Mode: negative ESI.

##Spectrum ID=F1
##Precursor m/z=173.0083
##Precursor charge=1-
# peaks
{57.0333, 114} (C3H5O- (loss of C3O5))
{59.0125, 56} (C2H3O2- (loss of C4H2O4))
{67.0176, 75} (C4H3O- (loss of C2H2O5))
{71.0126, 999} (C3H3O2- (loss of C3H2O4))
{73.0282, 272} (C3H5O2- (loss of C3O4))
{83.0126, 155} (C4H3O2- (loss of C2H2O4))
{87.0075, 41} (C3H3O3- (loss of C3H2O3))
{99.0076, 524} (C4H3O3- (loss of C2H2O3))
{111.0077, 190} (C5H3O3- (loss of CH2O3))
{115.0024, 31}
//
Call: Ion C6H5O6-, likely [M-H]- of C6H6O6; structure open. It comes off at 1.3 min. CE 30.

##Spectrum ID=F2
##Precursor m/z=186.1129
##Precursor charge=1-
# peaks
{57.9743, 87}
{61.9872, 81}
{97.0648, 27}
{125.0961, 767} (C8H13O- (loss of CH3NO2))
{139.8720, 266}
{142.1228, 44} (C8H16NO- (loss of CO2))
{157.8832, 103}
{186.1131, 999} (C9H16NO3- precursor)
//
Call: Composition C9H16NO3-; not identified further. It comes off at 0.3 min. CE 30.

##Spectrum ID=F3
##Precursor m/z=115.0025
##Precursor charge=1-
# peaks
{71.0125, 999} (C3H3O2- (loss of CO2))
{87.0077, 51} (C3H3O3- (loss of CO))
{115.0027, 110} (C4H3O4- precursor)
//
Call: Composition C4H3O4-; not identified further. It comes off at 1.4 min. CE 30.

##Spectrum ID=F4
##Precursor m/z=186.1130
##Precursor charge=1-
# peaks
{57.9743, 111}
{61.9871, 98}
{125.0961, 715} (C8H13O- (loss of CH3NO2))
{139.8717, 444}
{142.1228, 60} (C8H16NO- (loss of CO2))
{157.8824, 174}
{186.1130, 999} (C9H16NO3- precursor)
//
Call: Composition C9H16NO3-; not identified further. It comes off at 0.2 min. CE 30.

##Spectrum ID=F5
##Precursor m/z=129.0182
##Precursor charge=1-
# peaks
{59.0127, 304} (C2H3O2- (loss of C3H2O2))
{67.0181, 170} (C4H3O- (loss of CH2O3))
{71.0127, 619} (C3H3O2- (loss of C2H2O2))
{72.9920, 639} (C2HO3- (loss of C3H4O))
{73.0284, 999} (C3H5O2- (loss of C2O2))
{83.0128, 260} (C4H3O2- (loss of CH2O2))
{99.0076, 231} (C4H3O3- (loss of CH2O))
{100.9871, 866} (C3HO4- (loss of C2H4))
{101.0234, 214} (C4H5O3- (loss of CO))
{111.0076, 294} (C5H3O3- (loss of H2O))
{129.0192, 160} (C5H5O4- precursor)
//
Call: Composition C5H5O4-; not identified further. It comes off at 1.4 min. CE 30.

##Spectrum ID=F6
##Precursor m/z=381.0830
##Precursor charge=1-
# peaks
{71.0126, 64} (C3H3O2-)
{83.0126, 113} (C4H3O2-)
{85.0283, 57} (C4H5O2-)
{111.0076, 148} (C5H3O3-)
{115.0025, 213} (C4H3O4-)
{127.0026, 191} (C5H3O4-)
{139.0026, 612}
{156.0055, 66}
{157.0133, 999} (C6H5O5-)
{164.0470, 95}
{175.0240, 473} (C6H7O6-)
{178.0629, 90}
{179.0707, 142} (C10H11O3-)
{193.0865, 98} (C11H13O3- (loss of C6H4O7))
{205.0502, 159} (C11H9O4- (loss of C6H8O6))
{207.0659, 73} (C11H11O4- (loss of C6H6O6))
{218.0582, 110}
{219.0662, 55}
{221.0814, 96} (C12H13O4- (loss of C5H4O6))
{223.0609, 110} (C11H11O5- (loss of C6H6O5))
{233.0453, 107}
{233.0816, 73}
{247.0610, 54}
{248.0690, 161}
{249.0767, 66}
{263.0926, 491}
{275.0926, 62}
{277.0719, 148}
{281.0667, 119}
{289.0714, 106}
{319.0824, 61}
{321.0617, 161}
{337.0933, 103}
{351.0725, 270}
{363.0725, 254}
{381.0829, 296} (C17H17O10- precursor)
//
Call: Composition C17H17O10-; not identified further. It comes off at 1.3 min. CE 30.

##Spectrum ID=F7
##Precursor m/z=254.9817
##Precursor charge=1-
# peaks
{71.0126, 39}
{115.0025, 143} (C4H3O4- (loss of C2H4O5S))
{175.0240, 999} (C6H7O6- (loss of SO3))
{254.9817, 298} (C6H7O9S- precursor)
//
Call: Ion C6H7O9S-, likely [M-H]- of C6H8O9S; structure open. It comes off at 1.4 min. CE 30.
Ranked candidates for C6H8O9S [M-H]-: 0.26 ascorbic acid 2-sulfate, O=C1OC(C(O)CO)C(O)=C1OS(=O)(=O)O; 0.08 Ascorbic acid 3-sulfate, O=C1OC(C(O)CO)C(OS(=O)(=O)O)=C1O; 0.66 none of these

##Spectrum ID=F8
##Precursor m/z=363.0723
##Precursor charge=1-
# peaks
{83.0126, 189} (C4H3O2-)
{85.0283, 55} (C4H5O2-)
{111.0076, 125} (C5H3O3-)
{127.0026, 35}
{139.0027, 457}
{156.0056, 185} (C6H4O5-•)
{157.0133, 999} (C6H5O5-)
{319.0826, 46}
{363.0724, 133} (C17H15O9- precursor)
//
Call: Ion C17H15O9-, likely [M-H]- of C17H16O9; structure open. It comes off at 1.3 min. CE 30.
Ranked candidates for C17H16O9 [M-H]-: 0.07 COc1cc(C=CC(=O)Oc2cc(O)c(O)c(O)c2O)cc(OC)c1O (in silico); 0.06 COc1cc(C=CC(=O)Oc2c(O)cc(O)c(O)c2O)cc(OC)c1O (in silico); 0.04 COc1cc(C=CC(=O)Oc2coc(CO)c(O)c2=O)cc(OC)c1O (in silico); 0.83 none of these

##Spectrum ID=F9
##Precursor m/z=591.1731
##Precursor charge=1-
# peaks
{149.0234, 112} (C8H5O3-)
{164.0470, 372} (C9H8O3-•)
{179.0706, 76} (C10H11O3-)
{190.0266, 270} (C10H6O4-•)
{205.0501, 837} (C11H9O4-)
{208.0373, 187} (C10H8O5-•)
{223.0609, 999} (C11H11O5-)
{247.0610, 39}
{352.0803, 82}
{367.1038, 325}
//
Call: Composition C28H31O14-; not identified further. It comes off at 1.4 min. CE 30.

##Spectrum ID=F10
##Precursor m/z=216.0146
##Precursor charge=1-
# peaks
{59.0127, 148} (C2H3O2- (loss of C5H3NO5))
{60.9917, 167} (CHO3- (loss of C6H5NO4))
{71.0128, 142} (C3H3O2- (loss of C4H3NO5))
{83.0126, 337} (C4H3O2- (loss of C3H3NO5))
{87.0079, 86} (C3H3O3- (loss of C4H3NO4))
{99.0076, 438} (C4H3O3- (loss of C3H3NO4))
{111.0077, 46} (C5H3O3- (loss of C2H3NO4))
{112.9869, 999} (C4HO4- (loss of C3H5NO3))
{115.0024, 526} (C4H3O4- (loss of C3H3NO3))
{142.9981, 88} (C5H3O5- (loss of C2H3NO2))
{145.0133, 876} (C5H5O5- (loss of C2HNO2))
{146.0608, 37}
{156.0445, 184}
{173.0089, 135} (C6H5O6- (loss of HNCO))
{177.9028, 96}
{189.0033, 253} (C6H5O7- (loss of HCN))
{216.0148, 31} (C7H6NO7- precursor)
//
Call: Ion C7H6NO7-, likely [M-H]- of C7H7NO7; structure open. It comes off at 1.5 min. CE 30.
Ranked candidates for C7H7NO7 [M-H]-: 0.10 N#COC(=O)C(O)C1OC(=O)C(O)C1O; 0.09 O=C=NC(O)(CO)C1OC(=O)C(O)=C1O; 0.81 none of these

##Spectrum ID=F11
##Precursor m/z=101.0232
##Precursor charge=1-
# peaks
{55.0175, 36}
{59.0125, 651} (C2H3O2- (loss of C2H2O))
{71.0125, 224} (C3H3O2- (loss of CH2O))
{73.0282, 999} (C3H5O2- (loss of CO))
{101.0233, 460} (C4H5O3- precursor)
//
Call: Composition C4H5O3-; not identified further. It comes off at 1.1 min. CE 30.

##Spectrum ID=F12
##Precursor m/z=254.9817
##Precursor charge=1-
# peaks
{71.0126, 43} (C3H3O2- (loss of C3H4O7S))
{115.0026, 167} (C4H3O4- (loss of C2H4O5S))
{175.0240, 999} (C6H7O6- (loss of SO3))
{254.9819, 281} (C6H7O9S- precursor)
//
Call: Ion C6H7O9S-, likely [M-H]- of C6H8O9S; structure open. It comes off at 1.5 min. CE 30.
Ranked candidates for C6H8O9S [M-H]-: 0.26 ascorbic acid 2-sulfate, O=C1OC(C(O)CO)C(O)=C1OS(=O)(=O)O; 0.08 Ascorbic acid 3-sulfate, O=C1OC(C(O)CO)C(OS(=O)(=O)O)=C1O; 0.66 none of these

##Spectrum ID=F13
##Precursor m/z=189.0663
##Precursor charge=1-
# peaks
{59.0126, 126} (C2H3O2- (loss of C8H6N2))
{60.9918, 179}
{71.0126, 80} (C3H3O2- (loss of C7H6N2))
{99.0077, 50}
{115.0026, 198}
{116.0496, 32}
{128.0496, 119} (C9H6N- (loss of CH3NO2))
{132.0442, 32}
{143.8644, 30}
{144.0445, 859} (C9H6NO- (loss of CH3NO))
{145.0132, 45}
{146.0602, 999} (C9H8NO- (loss of HNCO))
{162.0552, 193} (C9H8NO2- (loss of HCN))
{172.0397, 310} (C10H6NO2- (loss of NH3))
{189.0664, 669} (C10H9N2O2- precursor)
//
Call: Ion C10H9N2O2-, likely [M-H]- of C10H10N2O2; structure open. It comes off at 1.5 min. CE 30.
Ranked candidates for C10H10N2O2 [M-H]-: 0.27 2-(2-hydroxy-1H-indol-3-yl)acetamide, NC(=O)Cc1c(O)[nH]c2ccccc12; 0.17 2-(4-hydroxy-1H-indol-3-yl)acetamide, NC(=O)Cc1c[nH]c2cccc(O)c12; 0.04 2-(1-hydroxyindol-3-yl)acetamide, NC(=O)Cc1cn(O)c2ccccc12; 0.04 2-(5-hydroxy-1H-indol-3-yl)acetamide, NC(=O)Cc1c[nH]c2ccc(O)cc12; 0.03 NC(=O)Cc1c[nH]c2c(O)cccc12 (in silico); 0.45 none of these

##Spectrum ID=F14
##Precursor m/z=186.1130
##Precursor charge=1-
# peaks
{57.9743, 86}
{61.9870, 100}
{97.0646, 30} (C6H9O- (loss of C3H7NO2))
{125.0961, 751} (C8H13O- (loss of CH3NO2))
{139.8718, 337}
{157.8824, 167}
{186.1129, 999} (C9H16NO3- precursor)
//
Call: Composition C9H16NO3-; not identified further. It comes off at 0.2 min. CE 30.

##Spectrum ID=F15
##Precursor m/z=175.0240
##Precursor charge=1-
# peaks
{59.0125, 191} (C2H3O2- (loss of C4H4O4))
{71.0126, 303} (C3H3O2- (loss of C3H4O4))
{87.0075, 379} (C3H3O3- (loss of C3H4O3))
{115.0026, 999} (C4H3O4- (loss of C2H4O2))
{175.0241, 395} (C6H7O6- precursor)
//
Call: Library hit: Ascorbic acid; C6H8O6; [M-H]-; O=C1OC(C(O)CO)C(O)=C1O. The spectrum does not separate it from OCC(O)c1oc(O)c(O)c1O. Possibly an in-source product of F12. It comes off at 1.4 min. CE 30.

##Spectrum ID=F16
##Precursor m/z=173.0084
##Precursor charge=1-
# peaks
{55.0176, 34} (C3H3O- (loss of C3H2O5))
{57.0331, 34} (C3H5O- (loss of C3O5))
{59.0125, 214} (C2H3O2- acetate or sugar cross-ring ion)
{71.0126, 753} (C3H3O2- (loss of C3H2O4))
{72.9918, 61} (C2HO3- (loss of C4H4O3))
{73.0281, 39} (C3H5O2- (loss of C3O4))
{83.0127, 74} (C4H3O2- (loss of C2H2O4))
{85.0282, 34} (C4H5O2- (loss of C2O4))
{89.0232, 55}
{99.0076, 448} (C4H3O3- (loss of C2H2O3))
{111.0075, 34} (C5H3O3- (loss of CH2O3))
{111.0804, 140}
{112.9869, 574} (C4HO4- (loss of C2H4O2))
{115.0023, 47} (C4H3O4- (loss of C2H2O2))
{117.0183, 228}
{124.9870, 143}
{142.9976, 999} (C5H3O5- (loss of CH2O))
{173.0085, 192} (C6H5O6- precursor)
//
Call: [M-H]-, C6H6O6, O=C1OC(C(O)CO)C(=O)C1=O, Dehydroascorbic acid [level 2] No standard was run, so an isomer is possible. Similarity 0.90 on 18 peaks. It comes off at 1.4 min. CE 30.

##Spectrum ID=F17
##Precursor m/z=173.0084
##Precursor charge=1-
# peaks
{59.0125, 709} (C2H3O2- (loss of C4H2O4))
{71.0126, 648} (C3H3O2- (loss of C3H2O4))
{72.9917, 124} (C2HO3- (loss of C4H4O3))
{73.0284, 44} (C3H5O2- (loss of C3O4))
{83.0126, 52} (C4H3O2- (loss of C2H2O4))
{89.0232, 249} (C3H5O3- (loss of C3O3))
{99.0076, 291} (C4H3O3- (loss of C2H2O3))
{111.0074, 55} (C5H3O3- (loss of CH2O3))
{112.9869, 437} (C4HO4- (loss of C2H4O2))
{115.0026, 69} (C4H3O4- (loss of C2H2O2))
{117.0182, 999} (C4H5O4- (loss of C2O2))
{124.9872, 55}
{142.9976, 385} (C5H3O5- (loss of CH2O))
{173.0092, 94} (C6H5O6- precursor)
//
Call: Composition C6H5O6-; not identified further. It comes off at 1.4 min. CE 30.

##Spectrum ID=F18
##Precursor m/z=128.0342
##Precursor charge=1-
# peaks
{55.9161, 16}
{82.0288, 27} (C4H4NO- (loss of CH2O2))
{128.0343, 999} (C5H6NO3- precursor)
//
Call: Composition C5H6NO3-; not identified further. It comes off at 0.3 min. CE 30.

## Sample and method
Sample origin: Arabidopsis thaliana
Instrument: Thermo Q Exactive HF hybrid Orbitrap
Sample: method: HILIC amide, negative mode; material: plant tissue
Study: Arabidopsis Nit1 knockout metabolomics
